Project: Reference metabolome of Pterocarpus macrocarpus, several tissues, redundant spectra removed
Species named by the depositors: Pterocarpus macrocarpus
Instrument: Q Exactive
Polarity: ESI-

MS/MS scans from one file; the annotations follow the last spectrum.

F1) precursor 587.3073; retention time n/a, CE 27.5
{"peak_list": {"291.1968": [100.0, "C18H27O3-"], "253.0931": [21.2, "C9H17O8-"], "59.0138": [21.0, "C2H3O2-"], "71.0503": [14.7, "C4H7O-"], "292.2000": 8.1, "61.9883": 7.9, "71.0139": [6.8, "C3H3O2-"], "101.0248": [6.1, "C4H5O3-"], "89.0247": [4.9, "C3H5O3-"], "113.0245": [4.5, "C5H5O3-"]}}
F2) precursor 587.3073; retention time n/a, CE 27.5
{"peak_list": {"291.1966": [100.0, "C18H27O3-"], "587.3073": [67.4, "precursor"], "125.0973": [65.2, "C8H13O-"], "187.0977": [43.2, "C9H15O4-"], "111.0816": [36.4, "C7H11O-"], "173.0817": [28.4, "C8H13O4-"], "59.0139": [26.7, "C2H3O2-"], "253.0925": 19.1, "417.2121": 16.5, "61.9883": 14.3}}
F3) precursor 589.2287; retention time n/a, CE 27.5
{"peak_list": {"385.1658": [100.0, "C22H25O6-"], "205.0869": [68.6, "C12H13O3-"], "218.0947": [22.6, "C13H14O3-•"], "370.1422": [21.8, "C21H22O6-•"], "386.1695": 9.4, "150.0323": 9.3, "149.0244": [7.6, "C8H5O3-"], "192.0790": 6.2, "589.2293": [5.5, "precursor"], "151.0401": [5.4, "C8H7O3-"]}}
F4) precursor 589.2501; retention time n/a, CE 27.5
{"peak_list": {"59.0138": [100.0, "C2H3O2-"], "545.2599": 51.1, "71.0139": [30.1, "C3H3O2-"], "457.1517": [26.4, "C24H25O9-"], "503.2511": [22.1, "C24H39O11- (C3H2O3 lost)"], "101.0245": [20.2, "C4H5O3-"], "149.0092": [18.0, "C4H5O6-"], "113.0246": [15.0, "C5H5O3-"], "89.0245": [14.9, "C3H5O3-"], "85.0297": [14.2, "C4H5O2-"]}}
F5) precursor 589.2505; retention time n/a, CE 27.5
{"peak_list": {"59.0138": [100.0, "C2H3O2-"], "99.0089": [62.5, "C4H3O3-"], "71.0138": [50.1, "C3H3O2-"], "545.2601": 44.8, "149.0457": [42.8, "C5H9O5-"], "89.0245": [32.0, "C3H5O3-"], "191.0563": [28.5, "C7H11O6-"], "73.0295": [27.7, "C3H5O2-"], "113.0246": [23.6, "C5H5O3-"], "101.0245": [21.6, "C4H5O3-"]}}
F6) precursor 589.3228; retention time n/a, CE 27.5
{"peak_list": {"293.2122": [100.0, "C18H29O3-"], "61.9883": 56.4, "253.0928": [21.0, "C9H17O8-"], "59.0138": [17.5, "C2H3O2-"], "275.2016": [8.2, "C18H27O2-"], "113.0973": [7.5, "C7H13O-"], "294.2148": 5.4, "89.0244": [4.8, "C3H5O3-"], "71.0138": [4.3, "C3H3O2-"], "235.1700": 4.0}}
F7) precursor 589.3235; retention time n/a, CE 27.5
{"peak_list": {"293.2125": [100.0, "C18H29O3-"], "253.0933": [22.1, "C9H17O8-"], "59.0138": [19.4, "C2H3O2-"], "61.9884": 16.6, "113.0972": [9.9, "C7H13O-"], "294.2155": 7.0, "71.0138": [5.0, "C3H3O2-"], "89.0245": [4.2, "C3H5O3-"], "275.2016": [4.0, "C18H27O2-"], "113.0244": 3.8}}
F8) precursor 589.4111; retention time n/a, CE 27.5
{"peak_list": {"457.3687": [100.0, "C30H49O3-"], "458.3735": 12.3, "563.5066": 2.0}}

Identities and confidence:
F1 (587.3073): Ion formula C29H47O12-; adduct and structure open.
Candidates for C27H44O10 [M+CH3COO]-, with the chance of each: CCC=CCC1C(=O)C=CC1CCCCCCCC(=O)OCC(O)COC1OC(CO)C(O)C(O)C1O 0.14 | something else 0.86
F2 (587.3073): Ion formula C29H47O12-; adduct and structure open. Likely class: Glycerolipids.
F3 (589.2287): Likely formula C30H38O12 ([M-H]-, ion C30H37O12-).
F4 (589.2501): Likely formula C27H42O14 ([M-H]-, ion C27H41O14-).
F5 (589.2505): Likely formula C27H42O14 ([M-H]-, ion C27H41O14-).
F6 (589.3228): Ion formula C29H49O12-; adduct and structure open.
F7 (589.3235): Ion formula C29H49O12-; adduct and structure open.
F8 (589.4111): Ion formula C35H57O7-; adduct and structure open.
